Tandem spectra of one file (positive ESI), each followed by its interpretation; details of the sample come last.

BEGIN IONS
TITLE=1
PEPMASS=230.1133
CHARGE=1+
70.0652 12 C4H8N+
115.0866 3 C5H11N2O+
116.0706 2 C5H10NO2+
132.0655 4 C5H10NO3+
159.0764 2 C6H11N2O3+
184.0969 6
184.1079 6 C8H14N3O2+
186.1059 2
212.1027 2 C9H14N3O3+
230.1132 100 C9H16N3O4+ precursor
END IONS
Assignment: Likely formula C9H15N3O4 ([M+H]+, ion C9H16N3O4+). Confidence 0.87. tR 144 s.

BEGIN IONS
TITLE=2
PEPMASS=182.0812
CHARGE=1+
119.0491 14 C8H7O+
123.0440 24 C7H7O2+
136.0395 5
136.0757 100 C8H10NO+
137.0789 5
147.0440 18 C9H7O2+
165.0546 67 C9H9O3+
165.1022 5
182.0813 39 C9H12NO3+ precursor
END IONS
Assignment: Level 2: Tyrosine | C9H11NO3 | [M+H]+ | NC(Cc1ccc(O)cc1)C(=O)O. Belongs to Organic acids and derivatives > Carboxylic acids and derivatives. tR 147 s.

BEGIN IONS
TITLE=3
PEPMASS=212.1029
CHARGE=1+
70.0652 7 C4H8N+
84.0808 2 C5H10N+
116.0706 2 C5H10NO2+
166.0871 1
166.0975 9 C8H12N3O+
183.1492 2
184.1081 2 C8H14N3O2+
195.0764 7 C9H11N2O3+
195.1126 1
212.1028 100 C9H14N3O3+ precursor
END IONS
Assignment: Likely formula C9H13N3O3 ([M+H]+, ion C9H14N3O3+). Class: Carboxylic acids and derivatives. Confidence 0.75. tR 148 s.

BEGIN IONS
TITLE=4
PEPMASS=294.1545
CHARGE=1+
86.0964 16 C5H12N+
120.0807 35 C8H10N+
132.1019 32 C6H14NO2+
147.0764 14
166.0862 27 C9H12NO2+
230.1387 35 C11H20NO4+
247.1551 14
248.1487 24 C11H22NO5+
258.1335 55 C12H20NO5+
276.1440 100 C12H22NO6+
END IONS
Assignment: Likely formula C12H23NO7 ([M+H]+, ion C12H24NO7+). Confidence 0.99. tR 152 s.
Structure candidates for C12H23NO7 [M+H]+, most likely first: CC(C)CC(NC(C=O)C(O)C(O)C(O)CO)C(=O)O: 30% | CC(C)CC(NCC(=O)C(O)C(O)C(O)CO)C(=O)O: 3% | none of these: 67%

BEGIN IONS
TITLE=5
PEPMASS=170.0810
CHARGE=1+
70.0652 12 C4H8N+
84.0445 17 C4H6NO+
124.0758 16 C7H10NO+
128.0707 24 C6H10NO2+
129.0659 20
130.0500 11 C5H8NO3+
142.0864 14 C7H12NO2+
152.0569 13
152.0707 24 C8H10NO2+
170.0813 100 C8H12NO3+ precursor
END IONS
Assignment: The ion is C8H12NO3+. Possibly formed in the source. Confidence 0.96. tR 153 s.

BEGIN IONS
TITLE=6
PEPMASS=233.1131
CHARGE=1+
58.0654 59 C3H8N+
74.0601 11
84.0445 20 C4H6NO+
104.0707 100 C4H10NO2+
130.0500 33 C5H8NO3+
170.0813 34 C8H12NO3+
186.1127 8
187.1080 9
216.0868 42 C9H14NO5+
233.1132 40 C9H17N2O5+ precursor
END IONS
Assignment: Level 3: related to the [M+H]+ ion of gamma-Glutamylleucine, CC(C)CC(N=C(O)CCC(N)C(=O)O)C(=O)O, with -C2H4 (-28.0313 Da). 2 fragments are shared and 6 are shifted. Likely C9H16N2O5, observed as [M+H]+. Treat the relationship as a lead only. tR 154 s.

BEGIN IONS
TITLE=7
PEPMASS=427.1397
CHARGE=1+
97.0284 16 C5H5O2+
134.0270 9 C4H8NO2S+
136.0617 100 C5H6N5+
144.0655 64 C6H10NO3+
160.0426 8 C6H10NO2S+
169.0317 5 C8H9O2S+
176.0375 5 C6H10NO3S+
186.0583 8 C8H12NO2S+
232.0637 7 C9H14NO4S+
274.0741 5 C11H16NO5S+
END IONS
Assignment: Likely formula C16H22N6O6S ([M+H]+, ion C16H23N6O6S+). Class: 5'-deoxyribonucleosides. Confidence 0.96. tR 154 s.
Structure candidates for C16H22N6O6S [M+H]+, most likely first: CC(=O)NC(CCSCC1OC(n2cnc3c(N)ncnc32)C(O)C1O)C(=O)O (in silico): 21% | none of these: 79%

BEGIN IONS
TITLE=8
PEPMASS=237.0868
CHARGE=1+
120.0808 32 C8H10N+
146.0600 100 C9H8NO+
147.0633 4
192.0879 14
219.0764 7 C11H11N2O3+
237.0858 38 C11H13N2O4+ precursor
END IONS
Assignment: The ion is C11H13N2O4+. Confidence 0.97. tR 157 s.

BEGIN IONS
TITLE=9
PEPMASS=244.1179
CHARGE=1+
69.0700 4 C5H9+
70.0652 3 C4H8N+
86.0964 10 C5H12N+
130.0499 10 C5H8NO3+
132.0655 3 C5H10NO3+
142.0499 6 C6H8NO3+
169.0859 9 C9H13O3+
198.1125 73 C10H16NO3+
199.1159 4
244.1178 100 C11H18NO5+ precursor
END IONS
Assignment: The ion is C11H18NO5+. Class: Carboxylic acids and derivatives. Confidence 1.00. tR 158 s.

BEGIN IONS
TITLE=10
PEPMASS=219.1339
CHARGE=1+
60.0447 64 C2H6NO+
86.0965 44 C5H12N+
90.0550 39 C3H8NO2+
102.0914 50 C5H12NO+
119.1180 32 C5H15N2O+
132.1020 98 C6H14NO2+
158.0602 54
173.1286 92 C8H17N2O2+
201.1234 26 C9H17N2O3+
219.1340 100 C9H19N2O4+ precursor
END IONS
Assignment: Likely formula C9H18N2O4 ([M+H]+, ion C9H19N2O4+). Class: Carboxylic acids and derivatives. Confidence 1.00. tR 160 s.
Structure candidates for C9H18N2O4 [M+H]+, most likely first: Serylleucine, CC(C)CC(NC(=O)C(N)CO)C(=O)O: 20% | Ser-Ile, CCC(C)C(NC(=O)C(N)CO)C(=O)O: 13% | none of these: 67%

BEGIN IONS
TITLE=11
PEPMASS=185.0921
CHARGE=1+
60.0446 4 C2H6NO+
70.0652 24 C4H8N+
86.0600 3 C4H8NO+
137.0710 3 C7H9N2O+
139.0866 6 C7H11N2O+
140.1433 4
156.1019 3
157.0972 14 C7H13N2O2+
167.0815 6 C8H11N2O2+
185.0921 100 C8H13N2O3+ precursor
END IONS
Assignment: The ion is C8H13N2O3+. Class: Carboxylic acids and derivatives. Confidence 1.00. tR 160 s.
Structure candidates for C8H12N2O3 [M+H]+, most likely first: O=C1NC(CO)C(=O)N2CCCC12: 47% | none of these: 53%

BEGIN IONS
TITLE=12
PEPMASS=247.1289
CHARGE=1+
72.0807 84 C4H10N+
84.0443 15 C4H6NO+
118.0861 100 C5H12NO2+
130.0498 21 C5H8NO3+
184.0967 26 C9H14NO3+
201.1232 4 C9H17N2O3+
229.1181 5 C10H17N2O4+
230.1021 32 C10H16NO5+
247.1286 40 C10H19N2O5+ precursor
END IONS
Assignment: The ion is C10H19N2O5+. Class: Carboxylic acids and derivatives. Confidence 1.00. tR 163 s.

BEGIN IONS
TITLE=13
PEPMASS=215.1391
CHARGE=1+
70.0652 21 C4H8N+
72.0808 34 C4H10N+
86.0964 6 C5H12N+
116.0706 100 C5H10NO2+
155.0815 4
169.1335 4
170.0448 4
170.0812 7 C8H12NO3+
198.1125 5
215.1389 48 C10H19N2O3+ precursor
END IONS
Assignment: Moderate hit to Valylproline, CC(C)C(N)C(=O)N1CCCC1C(=O)O; C10H18N2O3 as [M+H]+. The formula is firmer than the structure. Belongs to Organic acids and derivatives > Carboxylic acids and derivatives. tR 164 s.

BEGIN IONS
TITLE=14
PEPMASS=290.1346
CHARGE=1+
72.0808 98 C4H10N+
118.0862 81 C5H12NO2+
129.1022 37 C6H13N2O+
132.0655 35 C5H10NO3+
145.0608 59 C5H9N2O3+
173.0557 71 C6H9N2O4+
174.0387 68 C6H8NO5+
175.1077 47 C7H15N2O3+
226.1185 100 C10H16N3O3+
249.0845 44
END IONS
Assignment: Likely formula C11H19N3O6 ([M+H]+, ion C11H20N3O6+). Confidence 0.95. tR 166 s.
Structure candidates for C11H19N3O6 [M+H]+, most likely first: Asp-Gly-Val, CC(C)C(NC(=O)CNC(=O)C(N)CC(=O)O)C(=O)O: 14% | CC(C)C(NC(=O)CNC(=O)CC(N)C(=O)O)C(=O)O (in silico): 4% | none of these: 82%

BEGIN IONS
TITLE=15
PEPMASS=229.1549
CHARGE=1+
70.0651 100 C4H8N+
72.0807 7 C4H10N+
86.0963 16 C5H12N+
116.0705 38 C5H10NO2+
132.0654 37 C5H10NO3+
183.1128 6 C9H15N2O2+
184.0967 69 C9H14NO3+
229.1544 13 C11H21N2O3+ precursor
END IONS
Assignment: Likely formula C11H20N2O3 ([M+H]+, ion C11H21N2O3+). Class: Carboxylic acids and derivatives. Confidence 0.96. tR 166 s.

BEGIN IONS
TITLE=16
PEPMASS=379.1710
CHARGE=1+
180.0655 11 C9H10NO3+
198.0761 24 C9H12NO4+
216.0867 12 C9H14NO5+
239.1025 24
257.1131 29 C11H17N2O5+
275.1235 27 C11H19N2O6+
293.1341 31 C11H21N2O7+
325.1390 13 C15H21N2O6+
343.1494 25 C15H23N2O7+
361.1599 100 C15H25N2O8+
END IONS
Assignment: Likely formula C15H26N2O9 ([M+H]+, ion C15H27N2O9+). Confidence 0.99. tR 167 s.
Structure candidates for C15H26N2O9 [M+H]+, most likely first: CC(=O)NC1C(O)CC(O)(C(=O)O)OC1C(NC(=O)CC(C)O)C(C)O: 33% | CC(=O)NC(C(O)CC(=O)C(=O)O)C(O)C(NC(=O)CC(C)O)C(C)O: 20% | CC(=O)NC(C(C)O)C1OC(O)(C(=O)O)CC(O)C1NC(=O)CC(C)O: 9% | none of these: 38%

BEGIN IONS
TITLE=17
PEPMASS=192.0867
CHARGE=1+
100.0757 33 C5H10NO+
102.0551 15 C4H8NO2+
128.0707 11 C6H10NO2+
146.0272 16
146.0601 12
146.0813 100 C6H12NO3+
152.0568 28
174.0763 18 C7H12NO4+
174.1491 11
192.0869 34 C7H14NO5+ precursor
END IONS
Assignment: Likely formula C7H13NO5 ([M+H]+, ion C7H14NO5+). Class: Carboxylic acids and derivatives. Confidence 0.95. tR 170 s.
Structure candidates for C7H13NO5 [M+H]+, most likely first: CC(NC(C(=O)O)C(C)O)C(=O)O: 19% | none of these: 81%

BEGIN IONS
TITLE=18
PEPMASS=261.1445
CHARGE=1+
86.0601 14 C4H8NO+
86.0965 72 C5H12N+
132.0657 100 C5H10NO3+
132.1019 94 C6H14NO2+
198.1126 12 C10H16NO3+
201.1235 12 C9H17N2O3+
242.1498 11
243.1337 15 C11H19N2O4+
244.1181 14 C11H18NO5+
261.1442 19 C11H21N2O5+ precursor
END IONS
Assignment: Likely formula C11H20N2O5 ([M+H]+, ion C11H21N2O5+). Class: Carboxylic acids and derivatives. Confidence 0.99. tR 170 s.
Structure candidates for C11H20N2O5 [M+H]+, most likely first: gamma-Glutamylleucine, CC(C)CC(NC(=O)CCC(N)C(=O)O)C(=O)O: 16% | gamma-Glu-Ile, CCC(C)C(NC(=O)CCC(N)C(=O)O)C(=O)O: 10% | 2-[[(4S)-4-amino-4-carboxybutanoyl]amino]hexanoic acid, CCCCC(NC(=O)CCC(N)C(=O)O)C(=O)O: 5% | none of these: 69%

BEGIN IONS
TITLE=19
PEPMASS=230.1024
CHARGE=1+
70.0652 18 C4H8N+
72.0808 9 C4H10N+
86.0964 10 C5H12N+
116.0706 12 C5H10NO2+
132.0655 6 C5H10NO3+
184.0968 100 C9H14NO3+
185.1001 5
230.1024 97 C10H16NO5+ precursor
END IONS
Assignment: Likely formula C10H15NO5 ([M+H]+, ion C10H16NO5+). Class: Carboxylic acids and derivatives. Confidence 0.75. tR 171 s.
Structure candidates for C10H15NO5 [M+H]+, most likely first: CC(C)C(C(=O)O)N1C(=O)CCC1C(=O)O (in silico): 16% | CC(C)C(C(=O)O)N1CC(C(=O)O)CC1=O: 5% | none of these: 79%

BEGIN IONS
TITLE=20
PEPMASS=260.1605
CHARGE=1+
86.0600 19 C4H8NO+
86.0964 67 C5H12N+
130.0499 29 C5H8NO3+
132.0655 100 C5H10NO3+
132.1019 87 C6H14NO2+
197.1285 22 C10H17N2O2+
214.1437 22
242.1385 21
242.1499 64 C11H20N3O3+
243.1337 37 C11H19N2O4+
END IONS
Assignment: Likely formula C11H21N3O4 ([M+H]+, ion C11H22N3O4+). Class: Carboxylic acids and derivatives. Confidence 0.96. tR 172 s.

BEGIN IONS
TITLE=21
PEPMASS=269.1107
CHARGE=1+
136.0618 11
140.0681 38 C5H11NNaO2+
152.0318 53 C5H7NNaO3+
170.0423 10 C5H9NNaO4+
211.1440 17
224.0892 6 C9H15NNaO4+
233.0895 6
251.1001 31 C10H16N2NaO4+
253.1656 7
269.1107 100 C10H18N2NaO5+ precursor
END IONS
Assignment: Likely formula C10H18N2O5 ([M+Na]+, ion C10H18N2NaO5+). Class: Carboxylic acids and derivatives. Confidence 0.95. tR 174 s.
Structure candidates for C10H18N2O5 [M+Na]+, most likely first: gamma-glutamylvaline, CC(C)C(NC(=O)CCC(N)C(=O)O)C(=O)O: 9% | CC(C)C(N)C(=O)OC(=O)CCC(N)C(=O)O: 7% | none of these: 84%

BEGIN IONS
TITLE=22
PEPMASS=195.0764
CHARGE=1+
125.0710 18 C6H9N2O+
148.0757 5
155.0814 100
195.0767 29 C9H11N2O3+ precursor
END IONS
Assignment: Best ion formula, uncertain: C9H11N2O3+. Confidence 0.66. tR 174 s.

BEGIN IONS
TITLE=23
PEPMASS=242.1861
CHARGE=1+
83.0603 13 C4H7N2+
86.0964 5 C5H12N+
194.0448 6
196.1443 7 C10H18N3O+
197.1284 7 C10H17N2O2+
197.1647 6 C11H21N2O+
201.1232 5
225.1596 86 C12H21N2O2+
226.1633 6
242.1860 100 C12H24N3O2+ precursor
END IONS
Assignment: Best ion formula, uncertain: C12H24N3O2+. Confidence 0.69. tR 175 s.
Structure candidates for C12H23N3O2 [M+H]+, most likely first: 3-(4-aminobutyl)-6-(2-methylpropyl)piperazine-2,5-dione, CC(C)CC1NC(=O)C(CCCCN)NC1=O: 28% | 3-(4-aminobutyl)-6-[(2S)-butan-2-yl]piperazine-2,5-dione, CCC(C)C1NC(=O)C(CCCCN)NC1=O (in silico): 4% | none of these: 68%

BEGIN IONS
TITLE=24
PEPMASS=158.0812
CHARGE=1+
70.0652 12 C4H8N+
84.0444 6 C4H6NO+
86.0600 4 C4H8NO+
112.0756 32 C6H10NO+
112.0868 6
112.1120 9
113.0708 4
115.0866 6
130.0651 9
158.0812 100 C7H12NO3+ precursor
END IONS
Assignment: The ion is C7H12NO3+. Confidence 1.00. tR 176 s.

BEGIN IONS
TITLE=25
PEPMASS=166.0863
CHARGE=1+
70.0652 9 C4H8N+
109.0760 5
120.0807 59 C8H10N+
123.0439 5 C7H7O2+
124.0393 91 C6H6NO2+
125.0426 13
125.0708 5
138.0913 7 C8H12NO+
149.0232 7
166.0860 100 C9H12NO2+ precursor
END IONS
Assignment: Likely formula C9H11NO2 ([M+H]+, ion C9H12NO2+). Confidence 0.97. tR 176 s.

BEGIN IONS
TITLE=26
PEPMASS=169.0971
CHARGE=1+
70.0651 19 C4H8N+
98.0600 2 C5H8NO+
110.0600 2 C6H8NO+
124.0756 4 C7H10NO+
127.0501 4 C5H7N2O2+
128.0705 8 C6H10NO2+
129.0657 3 C5H9N2O2+
141.1021 3 C7H13N2O+
152.0705 10 C8H10NO2+
169.0970 100 C8H13N2O2+ precursor
END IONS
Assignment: The ion is C8H13N2O2+. Class: Carboxylic acids and derivatives. Confidence 1.00. tR 177 s.

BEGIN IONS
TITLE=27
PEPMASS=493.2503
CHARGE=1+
72.0808 12 C4H10N+
118.0862 35 C5H12NO2+
184.0972 5 C9H14NO3+
230.1027 5 C10H16NO5+
247.1288 100 C10H19N2O5+
END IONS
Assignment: The ion is C20H37N4O10+. Class: Carboxylic acids and derivatives. Confidence 0.98. tR 177 s.

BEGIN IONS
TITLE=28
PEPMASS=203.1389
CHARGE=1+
86.0964 69 C5H12N+
130.0651 8
132.1019 100 C6H14NO2+
156.1384 6
157.0760 92
157.1336 22 C8H17N2O+
158.0794 8
158.1175 15 C8H16NO2+
185.0709 8
203.1390 30 C9H19N2O3+ precursor
END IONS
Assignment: The ion is C9H19N2O3+. Class: Carboxylic acids and derivatives. Confidence 1.00. tR 178 s.
Structure candidates for C9H18N2O3 [M+H]+, most likely first: Ala-Ile, CCC(C)C(NC(=O)C(C)N)C(=O)O: 12% | Ala-Leu, CC(C)CC(NC(=O)C(C)N)C(=O)O: 6% | none of these: 82%

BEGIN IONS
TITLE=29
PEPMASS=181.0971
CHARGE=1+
70.0652 13 C4H8N+
125.0709 10 C6H9N2O+
135.0916 3 C8H11N2+
136.0757 10 C8H10NO+
153.1022 29 C8H13N2O+
162.0912 2
163.0865 5 C9H11N2O+
164.0705 2 C9H10NO2+
165.0546 2
181.0971 100 C9H13N2O2+ precursor
END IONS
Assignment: The ion is C9H13N2O2+. Confidence 0.98. tR 180 s.

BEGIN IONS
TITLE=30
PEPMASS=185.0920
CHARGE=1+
60.0446 4 C2H6NO+
70.0651 24 C4H8N+
86.0600 2 C4H8NO+
125.0709 3 C6H9N2O+
137.0709 3 C7H9N2O+
139.0865 5 C7H11N2O+
156.1019 5
157.0971 16 C7H13N2O2+
167.0815 5 C8H11N2O2+
185.0920 100 C8H13N2O3+ precursor
END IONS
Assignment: The ion is C8H13N2O3+. Class: Carboxylic acids and derivatives. Confidence 1.00. tR 181 s.
Structure candidates for C8H12N2O3 [M+H]+, most likely first: O=C1NC(CO)C(=O)N2CCCC12: 47% | none of these: 53%

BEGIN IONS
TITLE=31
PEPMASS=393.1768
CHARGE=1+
70.0652 10 C4H8N+
84.0808 17 C5H10N+
86.0600 13 C4H8NO+
129.1022 44 C6H13N2O+
177.1022 17 C10H13N2O+
189.0869 100 C7H13N2O4+
228.1709 8
309.1805 52 C16H25N2O4+
339.1913 10
357.2017 14
END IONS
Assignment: Likely formula C18H24N4O6 ([M+H]+, ion C18H25N4O6+). Class: Carboxylic acids and derivatives. Confidence 0.94. tR 181 s.
Structure candidates for C18H24N4O6 [M+H]+, most likely first: NCC(=O)NC(Cc1ccccc1)C(=O)N1CC(O)CC1C(=O)NCC(=O)O (in silico): 22% | none of these: 78%

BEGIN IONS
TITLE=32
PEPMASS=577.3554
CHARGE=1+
199.1078 38 C9H15N2O3+
201.1234 78 C9H17N2O3+
217.1184 31 C9H17N2O4+
241.1183 70 C11H17N2O4+
243.1339 48 C11H19N2O4+
259.1290 26 C11H19N2O5+
319.2338 84 C14H31N4O4+
335.2285 33 C14H31N4O5+
459.2453 34 C20H35N4O8+
577.3555 100 C25H49N6O9+ precursor
END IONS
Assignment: Likely formula C25H48N6O9 ([M+H]+, ion C25H49N6O9+). Class: Fatty Acyls. Confidence 0.99. tR 181 s.

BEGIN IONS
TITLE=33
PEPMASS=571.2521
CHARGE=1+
70.0652 50 C4H8N+
86.0600 11 C4H8NO+
127.0866 100 C6H11N2O+
155.0814 51 C7H11N2O2+
247.1110 70
250.1186 12 C12H16N3O3+
268.1290 20 C12H18N3O4+
325.1502 26 C14H21N4O5+
417.1802 49 C17H29N4O6S+
514.2330 13 C22H36N5O7S+
END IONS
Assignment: Likely formula C24H38N6O8S ([M+H]+, ion C24H39N6O8S+). Confidence 0.94. tR 182 s.
Structure candidates for C24H38N6O8S [M+H]+, most likely first: CSCCC(NC(=O)C1CCCN1C(=O)CNC(=O)C1CC(O)CN1C(=O)C1CCCN1C(=O)CN)C(=O)O (in silico): 17% | none of these: 83%

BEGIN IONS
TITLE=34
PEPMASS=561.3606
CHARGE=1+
166.0862 20 C9H12NO2+
184.0968 18 C9H14NO3+
201.1233 100 C9H17N2O3+
243.1338 21 C11H19N2O4+
260.1604 11 C11H22N3O4+
284.1966 63 C14H26N3O3+
302.2072 34 C14H28N3O4+
401.2395 21 C18H33N4O6+
484.3133 11 C23H42N5O6+
502.3235 16 C23H44N5O7+
END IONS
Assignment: The ion is C25H49N6O8+. Class: Fatty Acyls. Confidence 1.00. tR 183 s.

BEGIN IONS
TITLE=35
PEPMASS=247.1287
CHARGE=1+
72.0808 82 C4H10N+
84.0444 15 C4H6NO+
118.0862 100 C5H12NO2+
130.0499 21 C5H8NO3+
184.0969 26 C9H14NO3+
230.1023 33 C10H16NO5+
247.1288 39 C10H19N2O5+ precursor
END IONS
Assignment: The ion is C10H19N2O5+. Class: Carboxylic acids and derivatives. Confidence 1.00. tR 184 s.

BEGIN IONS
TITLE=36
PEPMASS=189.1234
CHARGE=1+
70.0651 11
86.0600 34
86.0963 90 C5H12N+
112.0756 21
132.1018 100 C6H14NO2+
143.1178 81 C7H15N2O+
144.1018 11
149.0232 46
172.0967 12
189.1229 48 C8H17N2O3+ precursor
END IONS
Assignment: Formula C8H16N2O3, ion [M+H]+. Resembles Gly-Leu (NCC(=O)NC(CC(C)C)C(=O)O) but not peak for peak; possibly an isomer. Could also be Gly-Ile (CCC(C)C(N=C(O)CN)C(=O)O). Belongs to Carboxylic acids and derivatives. tR 186 s.

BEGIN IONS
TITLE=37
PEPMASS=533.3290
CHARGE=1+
129.1022 17 C6H13N2O+
187.1076 67 C8H15N2O3+
201.1232 50 C9H17N2O3+
227.1388 14 C11H19N2O3+
229.1181 100 C10H17N2O4+
243.1338 57 C11H19N2O4+
291.2024 26 C12H27N4O4+
305.2180 45 C13H29N4O4+
429.2345 20 C19H33N4O7+
533.3268 46 C23H45N6O8+ precursor
END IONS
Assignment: Likely formula C23H44N6O8 ([M+H]+, ion C23H45N6O8+). Class: Fatty Acyls. Confidence 0.97. tR 187 s.

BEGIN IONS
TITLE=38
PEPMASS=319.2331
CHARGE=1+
84.0807 13 C5H10N+
100.0392 5 C4H6NO2+
102.0913 15 C5H12NO+
119.1179 11 C5H15N2O+
154.0862 7 C8H12NO2+
165.1022 6 C9H13N2O+
201.1231 100 C9H17N2O3+
202.1266 5
319.2335 54 C14H31N4O4+ precursor
END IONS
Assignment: The ion is C14H31N4O4+. Possibly formed in the source. Confidence 0.93. tR 188 s.

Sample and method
Organism: Micromonospora chokoriensis
MS platform: Q Exactive
Sample: extract: Bligh and Dyer extraction, lower layer, methanol reconstituted; method: Q Exactive; medium: A1 agar
Title: Micromonospora DesFerrioxamines
